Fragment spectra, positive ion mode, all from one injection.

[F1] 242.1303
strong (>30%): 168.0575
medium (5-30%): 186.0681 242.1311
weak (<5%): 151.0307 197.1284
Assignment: C13H20ClNO, seen as [M+H]+; assigned to threo-Dihydrobupropion, CC(NC(C)(C)C)C(O)c1cccc(Cl)c1. Observed at 152 s.
Fragment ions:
- 242.1311 C13H21ClNO+ (precursor)
- 186.0681 C9H13ClNO+ (*NC(C)C(O)c1cccc(Cl)c1)
- 168.0575 C9H11ClN+ (C4H10O lost)
Candidates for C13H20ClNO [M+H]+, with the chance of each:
- threo-Dihydrobupropion, CC(NC(C)(C)C)C(O)c1cccc(Cl)c1 (93%)
- other (7%)

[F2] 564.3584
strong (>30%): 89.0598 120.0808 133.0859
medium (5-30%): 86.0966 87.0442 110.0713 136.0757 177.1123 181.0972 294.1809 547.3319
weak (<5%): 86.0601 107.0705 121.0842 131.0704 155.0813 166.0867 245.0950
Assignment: The ion is C24H54NO13+. Observed at 138 s.
Fragment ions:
- 547.3319 C24H51O13+ (NH3 lost)
- 245.0950 C18H13O+
- 177.1123 C8H17O4+
- 166.0867 C9H12NO2+
- 133.0859 C6H13O3+
- 89.0598 C4H9O2+
- 87.0442 C4H7O2+

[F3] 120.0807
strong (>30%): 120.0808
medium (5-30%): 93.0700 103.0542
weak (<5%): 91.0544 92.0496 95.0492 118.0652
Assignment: The ion is C8H10N+. Observed at 36 s.
Fragment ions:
- 120.0808 C8H10N+ (precursor)
- 103.0542 C8H7+ (NH3 lost)
- 93.0700 C7H9+ (HCN lost)
- 91.0544 C7H7+ (CH3N lost)

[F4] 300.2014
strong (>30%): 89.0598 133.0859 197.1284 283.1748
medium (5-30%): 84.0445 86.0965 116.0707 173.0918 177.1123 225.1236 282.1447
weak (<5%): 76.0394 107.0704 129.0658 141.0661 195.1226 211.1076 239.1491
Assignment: The ion is C12H30NO7+. Observed at 91 s.
Fragment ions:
- 283.1748 C12H27O7+ (NH3 lost)
- 239.1491 C10H23O6+ (C2H7NO lost)
- 133.0859 C6H13O3+
- 89.0598 C4H9O2+

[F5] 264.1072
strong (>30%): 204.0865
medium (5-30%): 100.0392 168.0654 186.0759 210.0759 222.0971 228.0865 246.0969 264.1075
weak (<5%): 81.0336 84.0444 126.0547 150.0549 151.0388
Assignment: The ion is C10H18NO7+. Observed at 22 s.
Fragment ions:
- 264.1075 C10H18NO7+ (precursor)
- 246.0969 C10H16NO6+ (H2O lost)
- 228.0865 C10H14NO5+ (2 H2O lost)
- 222.0971 C8H16NO6+ (C2H2O lost)
- 210.0759 C10H12NO4+ (3 H2O lost)
- 204.0865 C8H14NO5+ (C2H4O2 lost)
- 186.0759 C8H12NO4+ (C2H6O3 lost)
- 168.0654 C8H10NO3+ (C2H8O4 lost)
- 100.0392 C4H6NO2+

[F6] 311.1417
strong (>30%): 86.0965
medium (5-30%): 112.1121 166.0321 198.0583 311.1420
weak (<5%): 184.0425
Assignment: Level 4: C15H22N2O3S | [M+H]+. Observed at 193 s.
Fragment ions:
- 311.1420 C15H23N2O3S+ (precursor)
- 198.0583 C9H12NO2S+
- 166.0321 C8H8NOS+
- 112.1121 C7H14N+
- 86.0965 C5H12N+

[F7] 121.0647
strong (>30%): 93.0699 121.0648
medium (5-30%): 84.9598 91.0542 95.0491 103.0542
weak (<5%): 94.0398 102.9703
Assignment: The ion is C8H9O+. Observed at 58 s.
Fragment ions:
- 121.0648 C8H9O+ (precursor)
- 103.0542 C8H7+ (H2O lost)
- 95.0491 C6H7O+ (C2H2 lost)
- 93.0699 C7H9+ (CO lost)
- 91.0542 C7H7+ (CH2O lost)

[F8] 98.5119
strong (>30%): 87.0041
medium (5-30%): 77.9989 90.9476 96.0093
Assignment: Unassigned. Observed at 46 s.

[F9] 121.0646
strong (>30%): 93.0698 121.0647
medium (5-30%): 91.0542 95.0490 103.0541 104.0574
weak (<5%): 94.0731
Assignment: The ion is C8H9O+. Observed at 31 s.
Fragment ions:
- 121.0647 C8H9O+ (precursor)
- 103.0541 C8H7+ (H2O lost)
- 95.0490 C6H7O+ (C2H2 lost)
- 93.0698 C7H9+ (CO lost)
- 91.0542 C7H7+ (CH2O lost)

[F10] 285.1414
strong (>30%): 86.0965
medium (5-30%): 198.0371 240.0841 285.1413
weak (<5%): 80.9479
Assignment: C17H20N2S, seen as [M+H]+; assigned to Promethazine, CC(CN1c2ccccc2Sc2ccccc21)N(C)C. Likely class: Benzothiazines. Observed at 192 s.
Fragment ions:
- 285.1413 C17H21N2S+ (precursor)
- 240.0841 C15H14NS+ (C2H7N lost)
- 198.0371 C12H8NS+ (*N1c2ccccc2Sc2ccccc21)
- 86.0965 C5H12N+ (*CC(C)N(C)C)
Candidates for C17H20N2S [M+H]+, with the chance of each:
- Promethazine, CC(CN1c2ccccc2Sc2ccccc21)N(C)C (93%)
- Isopromethazine, CC(CN(C)C)N1c2ccccc2Sc2ccccc21 (3%)
- other (4%)

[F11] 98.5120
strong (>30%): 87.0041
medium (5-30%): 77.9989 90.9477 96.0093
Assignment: No confident match or formula. Observed at 53 s.

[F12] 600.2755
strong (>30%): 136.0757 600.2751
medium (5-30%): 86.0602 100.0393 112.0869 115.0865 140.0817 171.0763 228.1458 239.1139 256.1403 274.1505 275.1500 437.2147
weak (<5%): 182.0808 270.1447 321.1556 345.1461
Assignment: C28H38N7O8+; most likely C28H37N7O8 as [M+H]+. No structure assigned. Observed at 108 s.
Fragment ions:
- 600.2751 C28H38N7O8+ (precursor)
- 437.2147 C19H29N6O6+
- 345.1461 C19H17N6O+
- 321.1556 C15H21N4O4+
- 275.1500 C14H19N4O2+
- 274.1505 C10H20N5O4+
- 270.1447 C12H20N3O4+
- 256.1403 C10H18N5O3+
- 239.1139 C10H15N4O3+
- 228.1458 C9H18N5O2+
- 182.0808 C9H12NO3+
- 171.0763 C7H11N2O3+
- 140.0817 C6H10N3O+
- 136.0757 C8H10NO+
- 115.0865 C5H11N2O+
- 112.0869 C5H10N3+
- 100.0393 C4H6NO2+
- 86.0602 C4H8NO+
Candidates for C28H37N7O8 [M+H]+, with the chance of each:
- CC(=O)NCC(=O)NC(CCCNC(=N)N)C(=O)NC(Cc1ccc(O)cc1)C(=O)NC(Cc1ccc(O)cc1)C(=O)O (in silico) (17%)
- other (83%)

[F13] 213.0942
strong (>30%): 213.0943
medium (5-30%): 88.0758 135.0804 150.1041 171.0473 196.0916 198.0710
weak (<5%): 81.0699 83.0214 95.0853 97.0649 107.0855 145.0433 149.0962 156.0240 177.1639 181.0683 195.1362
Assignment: C11H17O2S+; most likely C11H16O2S as [M+H]+. No structure assigned. Observed at 160 s.
Fragment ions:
- 213.0943 C11H17O2S+ (precursor)
- 198.0710 C10H14O2S+•
- 196.0916 C11H16OS+•
- 181.0683 C10H13OS+ (CH4O lost)
- 171.0473 C8H11O2S+ (C3H6 lost)
- 156.0240 C7H8O2S+•
- 150.1041 C10H14O+•
- 149.0962 C10H13O+ (CH4OS lost)
- 135.0804 C9H11O+ (C2H6OS lost)
- 107.0855 C8H11+
- 97.0649 C6H9O+
- 95.0853 C7H11+
- 81.0699 C6H9+

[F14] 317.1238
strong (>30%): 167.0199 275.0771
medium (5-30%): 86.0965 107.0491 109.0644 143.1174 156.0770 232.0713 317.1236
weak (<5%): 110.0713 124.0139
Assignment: C15H17N4O4+; most likely C15H16N4O4 as [M+H]+. No structure assigned. Observed at 131 s.
Fragment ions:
- 317.1236 C15H17N4O4+ (precursor)
- 275.0771 C12H11N4O4+ (C3H6 lost)
- 232.0713 C11H10N3O3+ (C4H7NO lost)
- 167.0199 C5H3N4O3+
- 156.0770 C6H10N3O2+
- 109.0644 C7H9O+
- 107.0491 C7H7O+
- 86.0965 C5H12N+

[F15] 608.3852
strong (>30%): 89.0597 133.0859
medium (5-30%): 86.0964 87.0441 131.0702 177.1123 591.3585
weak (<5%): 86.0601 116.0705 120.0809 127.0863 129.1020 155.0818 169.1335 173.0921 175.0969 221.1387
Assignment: The ion is C26H58NO14+. Observed at 142 s.
Fragment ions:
- 591.3585 C26H55O14+ (NH3 lost)
- 177.1123 C8H17O4+
- 133.0859 C6H13O3+
- 131.0702 C6H11O3+
- 89.0597 C4H9O2+
- 87.0441 C4H7O2+

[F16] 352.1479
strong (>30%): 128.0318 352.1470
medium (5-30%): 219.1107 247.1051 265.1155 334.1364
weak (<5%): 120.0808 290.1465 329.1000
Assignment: C14H23N3NaO6+; most likely C14H23N3O6 as [M+Na]+. No structure assigned. Observed at 69 s.
Fragment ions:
- 352.1470 C14H23N3NaO6+ (precursor)
- 334.1364 C14H21N3NaO5+ (H2O lost)
- 265.1155 C11H18N2NaO4+ (C3H5NO2 lost)
- 247.1051 C11H16N2NaO3+
- 219.1107 C10H16N2NaO2+
- 128.0318 C3H7NNaO3+

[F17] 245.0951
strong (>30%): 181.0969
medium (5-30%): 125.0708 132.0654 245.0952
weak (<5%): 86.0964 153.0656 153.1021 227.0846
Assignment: The ion is C10H17N2O3S+. Likely class: Carboxylic acids and derivatives. Observed at 28 s.
Fragment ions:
- 245.0952 C10H17N2O3S+ (precursor)
- 181.0969 C9H13N2O2+ (CH4OS lost)
- 132.0654 C5H10NO3+
- 125.0708 C6H9N2O+
- 86.0964 C5H12N+

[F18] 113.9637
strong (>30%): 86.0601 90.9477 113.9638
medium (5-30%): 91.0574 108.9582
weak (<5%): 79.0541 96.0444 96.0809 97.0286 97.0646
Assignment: No annotation. Observed at 88 s.

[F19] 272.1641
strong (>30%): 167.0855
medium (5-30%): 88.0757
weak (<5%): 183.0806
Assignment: C17H21NO2, seen as [M+H]+; assigned to Diphenhydramine-N-oxide, C[N+](C)([O-])CCOC(c1ccccc1)c1ccccc1. Observed at 189 s.
Fragment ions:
- 167.0855 C13H11+ (*C(c1ccccc1)c1ccccc1)
- 88.0757 C4H10NO+ (*CC[N+](C)(C)[O-])
Candidates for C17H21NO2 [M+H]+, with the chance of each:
- Diphenhydramine-N-oxide, C[N+](C)([O-])CCOC(c1ccccc1)c1ccccc1 (93%)
- other (7%)

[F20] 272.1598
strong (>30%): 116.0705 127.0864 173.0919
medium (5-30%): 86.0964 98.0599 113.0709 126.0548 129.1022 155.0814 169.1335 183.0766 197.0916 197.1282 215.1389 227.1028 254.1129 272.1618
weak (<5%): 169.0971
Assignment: C12H22N3O4+; most likely C12H21N3O4 as [M+H]+. No structure assigned. Observed at 29 s.
Fragment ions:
- 272.1618 C12H22N3O4+ (precursor)
- 227.1028 C10H15N2O4+ (C2H7N lost)
- 215.1389 C10H19N2O3+ (C2H3NO lost)
- 197.1282 C10H17N2O2+ (C2H5NO2 lost)
- 197.0916 C9H13N2O3+ (C3H9NO lost)
- 183.0766 C8H11N2O3+ (C4H11NO lost)
- 173.0919 C7H13N2O3+ (C5H9NO lost)
- 169.1335 C9H17N2O+
- 169.0971 C8H13N2O2+
- 155.0814 C7H11N2O2+
- 129.1022 C6H13N2O+
- 127.0864 C6H11N2O+
- 126.0548 C6H8NO2+
- 116.0705 C5H10NO2+
- 113.0709 C5H9N2O+
- 98.0599 C5H8NO+
- 86.0964 C5H12N+
Candidates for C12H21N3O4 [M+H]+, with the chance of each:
- Val-Gly-Pro, CC(C)C(N)C(=O)NCC(=O)N1CCCC1C(=O)O (26%)
- other (74%)

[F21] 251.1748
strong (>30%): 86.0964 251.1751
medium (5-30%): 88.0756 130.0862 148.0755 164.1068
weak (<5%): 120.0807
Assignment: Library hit: Lidocaine-N-Oxide; C14H22N2O2; [M+H]+; CC[N+]([O-])(CC)CC(=O)Nc1c(C)cccc1C. Observed at 133 s.
Fragment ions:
- 251.1751 C14H23N2O2+ (precursor)
- 164.1068 C10H14NO+ (*CC(=O)Nc1c(C)cccc1C)
- 148.0755 C9H10NO+ (*C(=O)Nc1c(C)cccc1C)
- 130.0862 C6H12NO2+ (*C(=O)C[N+]([O-])(CC)CC)
- 120.0807 C8H10N+ (*Nc1c(C)cccc1C)
- 88.0756 C4H10NO+ (*[N+]([O-])(CC)CC)
- 86.0964 C5H12N+

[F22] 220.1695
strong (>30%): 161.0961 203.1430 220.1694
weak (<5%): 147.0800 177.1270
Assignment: The ion is C14H22NO+. Observed at 140 s.
Fragment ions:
- 220.1694 C14H22NO+ (precursor)
- 203.1430 C14H19O+ (NH3 lost)
- 161.0961 C11H13O+ (C3H9N lost)

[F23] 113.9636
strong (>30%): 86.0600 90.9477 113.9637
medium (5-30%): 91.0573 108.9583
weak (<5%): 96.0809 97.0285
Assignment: No annotation. Observed at 75 s.

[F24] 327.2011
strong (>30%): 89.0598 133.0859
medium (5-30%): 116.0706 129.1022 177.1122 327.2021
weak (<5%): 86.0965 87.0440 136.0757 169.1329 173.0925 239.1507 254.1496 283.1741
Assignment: C14H30O8, seen as [M+H]+; assigned to heptaethylene glycol, OCCOCCOCCOCCOCCOCCOCCO. Observed at 104 s.
Fragment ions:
- 327.2021 C14H31O8+ (precursor)
- 177.1122 C8H17O4+ (*CCOCCOCCOCCO)
- 133.0859 C6H13O3+ (*CCOCCOCCO)
- 89.0598 C4H9O2+ (*CCOCCO)
Candidates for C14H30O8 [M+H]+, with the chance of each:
- heptaethylene glycol, OCCOCCOCCOCCOCCOCCOCCO (93%)
- other (7%)

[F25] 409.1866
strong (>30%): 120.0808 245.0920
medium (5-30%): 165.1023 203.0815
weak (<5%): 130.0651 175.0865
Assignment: C22H25N4O4+; most likely C22H24N4O4 as [M+H]+. No structure assigned. Observed at 162 s.
Fragment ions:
- 245.0920 C13H13N2O3+
- 203.0815 C11H11N2O2+
- 175.0865 C10H11N2O+
- 165.1023 C9H13N2O+
- 120.0808 C8H10N+
Candidates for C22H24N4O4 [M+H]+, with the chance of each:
- NC(=O)C(Cc1ccccc1)NC(=O)CC1NC(=O)C(Cc2ccccc2)NC1=O (50%)
- other (50%)

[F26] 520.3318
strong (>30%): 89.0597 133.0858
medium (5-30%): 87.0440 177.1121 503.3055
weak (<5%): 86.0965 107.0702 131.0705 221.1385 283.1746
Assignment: C22H46O12, seen as [M+NH4]+. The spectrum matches undecaethylene glycol, OCCOCCOCCOCCOCCOCCOCCOCCOCCOCCOCCO (MSI level 2). Observed at 133 s.
Fragment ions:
- 503.3055 C22H47O12+ (NH3 lost)
- 221.1385 C10H21O5+ (*CCOCCOCCOCCOCCO)
- 177.1121 C8H17O4+ (*CCOCCOCCOCCO)
- 133.0858 C6H13O3+ (*CCOCCOCCO)
- 131.0705 C6H11O3+
- 89.0597 C4H9O2+ (*CCOCCO)
- 87.0440 C4H7O2+

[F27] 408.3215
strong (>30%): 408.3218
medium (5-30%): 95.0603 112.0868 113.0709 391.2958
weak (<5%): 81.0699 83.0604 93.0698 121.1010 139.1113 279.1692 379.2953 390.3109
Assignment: C23H42N3O3+; most likely C23H41N3O3 as [M+H]+. No structure assigned. Observed at 184 s.
Fragment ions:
- 408.3218 C23H42N3O3+ (precursor)
- 391.2958 C23H39N2O3+ (NH3 lost)
- 390.3109 C23H40N3O2+ (H2O lost)
- 379.2953 C22H39N2O3+ (CH3N lost)
- 279.1692 C15H23N2O3+
- 139.1113 C9H15O+
- 121.1010 C9H13+
- 113.0709 C5H9N2O+
- 112.0868 C5H10N3+
- 95.0603 C5H7N2+
- 83.0604 C4H7N2+
- 81.0699 C6H9+
Candidates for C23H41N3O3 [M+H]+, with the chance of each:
- O=C(O)CCCCCCCCCCCCCCCCC(=O)NCCc1cnc[nH]1 (in silico) (11%)
- CCCCCCCCCCCCCCCCC(=O)NC(Cc1ncc[nH]1)C(=O)O (9%)
- 2-(heptadecanoylamino)-3-(1H-imidazol-5-yl)propanoic acid, CCCCCCCCCCCCCCCCC(=O)NC(Cc1cnc[nH]1)C(=O)O (in silico) (3%)
- other (77%)

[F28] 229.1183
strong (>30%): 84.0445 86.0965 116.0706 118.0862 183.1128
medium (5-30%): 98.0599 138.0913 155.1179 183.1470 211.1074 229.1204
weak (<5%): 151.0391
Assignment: [M+H]+ of C10H16N2O4. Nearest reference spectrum Pyroglutamylvaline, C(C)(C)C(NC(=O)C1CCC(=O)N1)C(=O)O; the fit is partial, so an isomer is as likely. Observed at 45 s.
Fragment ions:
- 229.1204 C10H17N2O4+ (precursor)
- 211.1074 C10H15N2O3+ (H2O lost)
- 183.1128 C9H15N2O2+ (CH2O2 lost)
- 155.1179 C8H15N2O+ (C2H2O3 lost)
- 138.0913 C8H12NO+ (C2H5NO3 lost)
- 118.0862 C5H12NO2+
- 116.0706 C5H10NO2+
- 86.0965 C5H12N+
- 84.0445 C4H6NO+

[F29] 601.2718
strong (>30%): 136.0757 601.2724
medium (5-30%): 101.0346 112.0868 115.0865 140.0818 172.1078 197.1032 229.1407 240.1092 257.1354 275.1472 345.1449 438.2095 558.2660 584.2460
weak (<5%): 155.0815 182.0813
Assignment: C27H37N8O8+; most likely C27H36N8O8 as [M+H]+. No structure assigned. Likely class: Polypeptides. Observed at 101 s.
Fragment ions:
- 601.2724 C27H37N8O8+ (precursor)
- 584.2460 C27H34N7O8+ (NH3 lost)
- 558.2660 C26H36N7O7+ (HNCO lost)
- 438.2095 C18H28N7O6+
- 257.1354 C9H17N6O3+
- 240.1092 C9H14N5O3+
- 229.1407 C8H17N6O2+
- 197.1032 C8H13N4O2+
- 182.0813 C9H12NO3+
- 172.1078 C7H14N3O2+
- 155.0815 C7H11N2O2+
- 140.0818 C6H10N3O+
- 136.0757 C8H10NO+
- 115.0865 C5H11N2O+
- 112.0868 C5H10N3+
- 101.0346 C3H5N2O2+
Candidates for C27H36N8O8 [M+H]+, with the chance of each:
- N=C(N)NCCCC(NC(=O)CNC(N)=O)C(=O)NC(Cc1ccc(O)cc1)C(=O)NC(Cc1ccc(O)cc1)C(=O)O (in silico) (17%)
- other (83%)

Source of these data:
Organism or sample type: Homo sapiens
Acquired on: Q Exactive
Study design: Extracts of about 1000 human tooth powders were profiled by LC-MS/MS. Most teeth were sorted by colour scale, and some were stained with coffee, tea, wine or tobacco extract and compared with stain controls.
Material: tooth powder
Extract: methanol-water (1:1)
Method: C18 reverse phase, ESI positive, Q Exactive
Clinical group: no disease reported
Data set: phase2 1000 teeth
